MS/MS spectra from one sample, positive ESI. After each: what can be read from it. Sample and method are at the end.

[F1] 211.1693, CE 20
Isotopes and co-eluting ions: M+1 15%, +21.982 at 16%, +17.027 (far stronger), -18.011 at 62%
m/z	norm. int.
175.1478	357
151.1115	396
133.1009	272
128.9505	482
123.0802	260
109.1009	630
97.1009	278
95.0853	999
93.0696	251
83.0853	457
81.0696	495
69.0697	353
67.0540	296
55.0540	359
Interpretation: Composition C13H23O2+; not identified further. Retention time: 765 s.
Peaks: m/z 55.0540 C4H7+ loss of C9H16O2 | m/z 67.0540 C5H7+ loss of C8H16O2 | m/z 69.0697 C5H9+ loss of C8H14O2 | m/z 81.0696 C6H9+ loss of C7H14O2 | m/z 83.0853 C6H11+ loss of C7H12O2 | m/z 93.0696 C7H9+ loss of C6H14O2 | m/z 95.0853 C7H11+ loss of C6H12O2 | m/z 97.1009 C7H13+ loss of C6H10O2 | m/z 109.1009 C8H13+ loss of C5H10O2 | m/z 123.0802 C8H11O+ loss of C5H12O | m/z 133.1009 C10H13+ loss of C3H10O2 | m/z 151.1115 C10H15O+ loss of C3H8O | m/z 175.1478 C13H19+ loss of 2 H2O

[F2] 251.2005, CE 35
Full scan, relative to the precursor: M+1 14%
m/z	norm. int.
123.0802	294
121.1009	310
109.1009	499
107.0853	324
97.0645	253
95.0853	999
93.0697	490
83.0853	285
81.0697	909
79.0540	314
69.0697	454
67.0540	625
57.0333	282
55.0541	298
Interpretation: Composition C16H27O2+; not identified further. Retention time: 768 s.
Peaks: m/z 55.0541 C4H7+ loss of C12H20O2 | m/z 57.0333 C3H5O+ loss of C13H22O | m/z 67.0540 C5H7+ loss of C11H20O2 | m/z 69.0697 C5H9+ loss of C11H18O2 | m/z 79.0540 C6H7+ loss of C10H20O2 | m/z 81.0697 C6H9+ loss of C10H18O2 | m/z 83.0853 C6H11+ loss of C10H16O2 | m/z 93.0697 C7H9+ loss of C9H18O2 | m/z 95.0853 C7H11+ loss of C9H16O2 | m/z 97.0645 C6H9O+ loss of C10H18O | m/z 107.0853 C8H11+ loss of C8H16O2 | m/z 109.1009 C8H13+ loss of C8H14O2 | m/z 121.1009 C9H13+ loss of C7H14O2 | m/z 123.0802 C8H11O+ loss of C8H16O

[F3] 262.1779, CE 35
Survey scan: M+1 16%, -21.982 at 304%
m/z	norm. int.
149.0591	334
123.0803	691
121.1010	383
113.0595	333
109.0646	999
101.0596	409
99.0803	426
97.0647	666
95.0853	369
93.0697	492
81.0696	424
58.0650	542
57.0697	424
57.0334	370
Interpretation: Composition C14H25NNaO2+; not identified further. Another ion of the same compound would help confirm this. Retention time: 773 s.
Peaks: m/z 57.0334 C3H5O+ | m/z 57.0697 C4H9+ | m/z 58.0650 C3H8N+ | m/z 81.0696 C6H9+ loss of C8H16NNaO2 | m/z 93.0697 C7H9+ loss of C7H16NNaO2 | m/z 95.0853 C7H11+ loss of C7H14NNaO2 | m/z 97.0647 C6H9O+ loss of C8H16NNaO | m/z 99.0803 C6H11O+ loss of C8H14NNaO | m/z 101.0596 C5H9O2+ loss of C9H16NNa | m/z 109.0646 C7H9O+ loss of C7H16NNaO | m/z 113.0595 C6H9O2+ loss of C8H16NNa | m/z 121.1010 C9H13+ loss of C5H12NNaO2 | m/z 123.0803 C8H11O+ loss of C6H14NNaO

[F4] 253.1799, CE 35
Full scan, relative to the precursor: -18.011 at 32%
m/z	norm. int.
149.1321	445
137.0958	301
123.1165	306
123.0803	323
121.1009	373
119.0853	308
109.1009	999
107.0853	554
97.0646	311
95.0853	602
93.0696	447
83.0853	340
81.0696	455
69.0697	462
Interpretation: Composition C15H25O3+; not identified further. Retention time: 775 s.
Peaks: m/z 69.0697 C5H9+ loss of C10H16O3 | m/z 81.0696 C6H9+ loss of C9H16O3 | m/z 83.0853 C6H11+ loss of C9H14O3 | m/z 93.0696 C7H9+ loss of C8H16O3 | m/z 95.0853 C7H11+ loss of C8H14O3 | m/z 97.0646 C6H9O+ loss of C9H16O2 | m/z 107.0853 C8H11+ loss of C7H14O3 | m/z 109.1009 C8H13+ loss of C7H12O3 | m/z 119.0853 C9H11+ loss of C6H14O3 | m/z 121.1009 C9H13+ loss of C6H12O3 | m/z 123.0803 C8H11O+ loss of C7H14O2 | m/z 123.1165 C9H15+ loss of C6H10O3 | m/z 137.0958 C9H13O+ loss of C6H12O2 | m/z 149.1321 C11H17+ loss of C4H8O3

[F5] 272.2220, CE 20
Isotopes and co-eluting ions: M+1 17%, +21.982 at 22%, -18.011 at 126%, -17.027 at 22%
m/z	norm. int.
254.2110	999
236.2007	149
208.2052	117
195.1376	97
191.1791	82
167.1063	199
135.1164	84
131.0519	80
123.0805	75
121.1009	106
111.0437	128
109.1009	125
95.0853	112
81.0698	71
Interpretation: Composition C15H30NO3+; not identified further. Retention time: 776 s.
Peaks: m/z 81.0698 C6H9+ loss of C9H21NO3 | m/z 95.0853 C7H11+ loss of C8H19NO3 | m/z 109.1009 C8H13+ loss of C7H17NO3 | m/z 111.0437 C6H7O2+ loss of C9H23NO | m/z 121.1009 C9H13+ loss of C6H17NO3 | m/z 123.0805 C8H11O+ loss of C7H19NO2 | m/z 135.1164 C10H15+ loss of C5H15NO3 | m/z 191.1791 C14H23+ loss of CH7NO3 | m/z 195.1376 C12H19O2+ loss of C3H11NO | m/z 208.2052 C14H26N+ loss of CH2O2 + H2O | m/z 236.2007 C15H26NO+ loss of 2 H2O | m/z 254.2110 C15H28NO2+ loss of H2O

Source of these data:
Organism or sample type: Homo sapiens
MS platform: Thermo Orbitrap Fusion Lumos Tribrid
Sample: method: reversed-phase positive mode; health: leukemia, short-term responder to CD19 CAR T therapy; treatment: untreated control; material: CAR-T cells; outcome: Short term responders
Dataset: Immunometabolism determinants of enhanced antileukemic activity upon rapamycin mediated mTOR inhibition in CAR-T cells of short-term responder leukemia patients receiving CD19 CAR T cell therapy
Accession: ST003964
